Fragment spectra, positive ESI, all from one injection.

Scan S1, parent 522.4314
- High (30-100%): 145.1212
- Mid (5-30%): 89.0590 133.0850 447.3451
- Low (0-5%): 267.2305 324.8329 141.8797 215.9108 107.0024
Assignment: Ion C28H60NO7+, likely [M+NH4]+ of C28H56O7; structure open. tR 6.1 min.
Fragment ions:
  267.2305 C17H31O2+
  145.1212 C8H17O2+

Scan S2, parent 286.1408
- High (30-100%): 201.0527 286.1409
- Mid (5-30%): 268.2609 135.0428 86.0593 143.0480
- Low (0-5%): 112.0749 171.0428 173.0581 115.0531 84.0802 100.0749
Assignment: The ion is C17H20NO3+. Likely class: Benzodioxoles. tR 4.3 min.
Fragment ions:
  286.1409 precursor
  201.0527 C12H9O3+ (C5H11N lost)
  171.0428 C11H7O2+ (C6H13NO lost)
  143.0480 C10H7O+ (C7H13NO2 lost)
  135.0428 C8H7O2+ (C9H13NO lost)
  112.0749 C6H10NO+ (C11H10O2 lost)
  86.0593 C4H8NO+

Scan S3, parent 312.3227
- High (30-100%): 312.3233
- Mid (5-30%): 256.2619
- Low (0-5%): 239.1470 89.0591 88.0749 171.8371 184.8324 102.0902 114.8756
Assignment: Ion C20H42NO+, likely [M+H]+ of C20H41NO; structure open. tR 7.0 min.
Fragment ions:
  312.3233 precursor
  256.2619 C16H34NO+ (C4H8 lost)
  102.0902 C5H12NO+
  88.0749 C4H10NO+
Candidates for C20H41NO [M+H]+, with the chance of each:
  Palmitamide, N-isobutyl-, CCCCCCCCCCCCCCCC(=O)NCC(C)C (0.10)
  N-butylhexadecanamide, CCCCCCCCCCCCCCCC(=O)NCCCC (0.05)
  none of these (0.85)

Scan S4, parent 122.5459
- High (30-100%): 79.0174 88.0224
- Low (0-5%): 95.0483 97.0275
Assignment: No annotation. tR 3.3 min.

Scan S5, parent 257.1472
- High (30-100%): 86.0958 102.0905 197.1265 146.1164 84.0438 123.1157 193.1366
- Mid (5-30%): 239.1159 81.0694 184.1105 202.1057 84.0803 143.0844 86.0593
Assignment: The ion is C12H21N2O4+. Likely class: Carboxylic acids and derivatives. tR 2.4 min.
Fragment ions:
  202.1057 C9H16NO4+ (C3H5N lost)
  197.1265 C10H17N2O2+ (C2H4O2 lost)
  146.1164 C7H16NO2+ (C5H5NO2 lost)
  143.0844 C11H11+ (CH10N2O4 lost)
  123.1157 C9H15+ (C3H6N2O4 lost)
  102.0905 C5H12NO+ (C7H9NO3 lost)
  86.0958 C5H12N+ (C7H9NO4 lost)
  86.0593 C4H8NO+ (C8H13NO3 lost)
  84.0803 C5H10N+ (C7H11NO4 lost)
  84.0438 C4H6NO+ (C8H15NO3 lost)
  81.0694 C6H9+ (C6H12N2O4 lost)
Candidates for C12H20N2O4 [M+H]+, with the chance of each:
  Pyroglutamylleucine methyl ester, COC(=O)C(CC(C)C)NC(=O)C1CCC(=O)N1 (0.18)
  none of these (0.82)

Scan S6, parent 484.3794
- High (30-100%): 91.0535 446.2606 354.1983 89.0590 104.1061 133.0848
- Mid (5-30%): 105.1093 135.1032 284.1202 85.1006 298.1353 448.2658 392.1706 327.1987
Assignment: The ion is C24H54NO8+. Likely class: Organooxygen compounds. tR 5.1 min.
Fragment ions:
  327.1987 C14H31O8+ (C10H23N lost)
  133.0848 C6H13O3+
  91.0535 C7H7+
  89.0590 C4H9O2+
  85.1006 C6H13+

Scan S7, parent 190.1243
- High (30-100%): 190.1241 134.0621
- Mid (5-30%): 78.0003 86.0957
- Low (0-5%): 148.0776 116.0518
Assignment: Ion C9H20NOS+, likely [M+H]+ of C9H19NOS; structure open. tR 3.2 min.
Fragment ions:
  190.1241 precursor
  148.0776 C6H14NOS+ (C3H6 lost)
  134.0621 C5H12NOS+ (C4H8 lost)
  86.0957 C5H12N+ (C4H8OS lost)
  78.0003 CH4NOS+ (C8H16 lost)

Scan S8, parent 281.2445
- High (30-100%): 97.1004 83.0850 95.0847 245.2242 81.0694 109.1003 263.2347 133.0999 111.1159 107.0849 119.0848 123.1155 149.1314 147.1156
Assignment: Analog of FA 18:2 ethyl ester; mass difference -28.0313, -C2H4. Likely C18H32O2, observed as [M+H]+. Probably C2H4 fewer (chain two carbons shorter); the site is not known. tR 5.3 min.
Fragment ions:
  263.2347 C18H31O+ (H2O lost)
  245.2242 C18H29+ (2 H2O lost)
  149.1314 C11H17+ (C7H16O2 lost)
  147.1156 C11H15+ (C7H18O2 lost)
  133.0999 C10H13+ (C8H20O2 lost)
  123.1155 C9H15+ (C9H18O2 lost)
  119.0848 C9H11+ (C9H22O2 lost)
  111.1159 C8H15+ (C10H18O2 lost)
  109.1003 C8H13+ (C10H20O2 lost)
  107.0849 C8H11+ (C10H22O2 lost)
  97.1004 C7H13+ (C11H20O2 lost)
  95.0847 C7H11+ (C11H22O2 lost)
  83.0850 C6H11+ (C12H22O2 lost)
  81.0694 C6H9+

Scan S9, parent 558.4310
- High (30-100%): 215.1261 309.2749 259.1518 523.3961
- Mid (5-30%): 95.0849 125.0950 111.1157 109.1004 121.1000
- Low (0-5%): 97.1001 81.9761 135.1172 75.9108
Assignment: Ion C31H60NO7+, likely [M+NH4]+ of C31H56O7; structure open. Likely class: Fatty Acyls. tR 7.2 min.
Fragment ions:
  523.3961 C31H55O6+ (H2O + NH3 lost)
  259.1518 C13H23O5+
  215.1261 C11H19O4+
  125.0950 C8H13O+
  121.1000 C9H13+
  111.1157 C8H15+
  109.1004 C8H13+
  97.1001 C7H13+
  95.0849 C7H11+
Candidates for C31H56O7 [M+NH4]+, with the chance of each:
  CCCCCCCCC=CCCCCCCCC(=O)OCCOC(=O)CCCCCCCC(=O)OCCO (in silico) (0.22)
  none of these (0.78)

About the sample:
Organism or sample type: Homo sapiens
Mass spectrometer: Q Exactive
Extract: methanol-water (1:1)
Method: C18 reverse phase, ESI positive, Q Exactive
Material: tooth powder
Clinical group: no disease reported
Data set: phase2 1000 teeth
MassIVE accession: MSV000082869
